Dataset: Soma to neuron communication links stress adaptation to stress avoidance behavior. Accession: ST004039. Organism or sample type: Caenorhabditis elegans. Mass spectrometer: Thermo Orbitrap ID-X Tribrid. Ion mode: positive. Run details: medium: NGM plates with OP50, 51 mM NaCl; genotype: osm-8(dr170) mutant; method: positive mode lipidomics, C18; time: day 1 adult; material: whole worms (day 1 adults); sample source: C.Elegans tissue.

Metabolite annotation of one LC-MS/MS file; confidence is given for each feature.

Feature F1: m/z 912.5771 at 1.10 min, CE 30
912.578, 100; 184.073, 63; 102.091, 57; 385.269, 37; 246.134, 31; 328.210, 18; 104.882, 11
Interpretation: Unknown.

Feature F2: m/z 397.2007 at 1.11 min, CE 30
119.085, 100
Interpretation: The ion is C24H29O5+.
Peak formulas, by exact mass: m/z 119.085 C9H11+

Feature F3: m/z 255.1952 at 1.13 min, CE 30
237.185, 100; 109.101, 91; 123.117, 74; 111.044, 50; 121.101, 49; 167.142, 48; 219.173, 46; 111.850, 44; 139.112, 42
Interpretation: The ion is C15H27O3+.
Peak formulas, by exact mass: m/z 237.185 C15H25O2+ (H2O lost); m/z 219.173 C15H23O+ (2 H2O lost); m/z 167.142 C11H19O+ (C4H8O2 lost); m/z 139.112 C9H15O+ (C6H12O2 lost); m/z 123.117 C9H15+ (C6H12O3 lost); m/z 121.101 C9H13+ (C6H14O3 lost); m/z 111.044 C6H7O2+ (C9H20O lost); m/z 109.101 C8H13+ (C7H14O3 lost)

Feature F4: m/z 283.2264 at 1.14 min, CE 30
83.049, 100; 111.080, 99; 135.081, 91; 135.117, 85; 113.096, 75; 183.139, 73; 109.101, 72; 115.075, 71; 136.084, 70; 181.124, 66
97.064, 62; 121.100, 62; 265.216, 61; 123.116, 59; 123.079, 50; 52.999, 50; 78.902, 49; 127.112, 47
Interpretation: The ion is C17H31O3+.
Peak formulas, by exact mass: m/z 265.216 C17H29O2+ (H2O lost); m/z 135.117 C10H15+ (C7H16O3 lost); m/z 127.112 C8H15O+ (C9H16O2 lost); m/z 123.116 C9H15+ (C8H16O3 lost); m/z 123.079 C8H11O+ (C9H20O2 lost); m/z 121.100 C9H13+ (C8H18O3 lost); m/z 115.075 C6H11O2+ (C11H20O lost); m/z 113.096 C7H13O+ (C10H18O2 lost); m/z 111.080 C7H11O+ (C10H20O2 lost); m/z 109.101 C8H13+ (C9H18O3 lost); m/z 97.064 C6H9O+ (C11H22O2 lost); m/z 83.049 C5H7O+

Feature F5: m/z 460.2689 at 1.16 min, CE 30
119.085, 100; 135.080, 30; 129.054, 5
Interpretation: Level 4: C26H38NO6+.
Peak formulas, by exact mass: m/z 135.080 C9H11O+; m/z 129.054 C6H9O3+; m/z 119.085 C9H11+

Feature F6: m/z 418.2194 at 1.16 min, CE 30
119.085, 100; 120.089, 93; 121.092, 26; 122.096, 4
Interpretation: Not annotated.

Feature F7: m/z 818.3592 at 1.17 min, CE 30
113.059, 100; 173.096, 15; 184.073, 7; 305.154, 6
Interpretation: Not annotated.

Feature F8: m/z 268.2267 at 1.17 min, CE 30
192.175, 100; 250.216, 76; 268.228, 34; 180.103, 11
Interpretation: The ion is C16H30NO2+.
Peak formulas, by exact mass: m/z 268.228 C16H30NO2+ (precursor); m/z 250.216 C16H28NO+ (H2O lost); m/z 192.175 C13H22N+ (C3H8O2 lost)
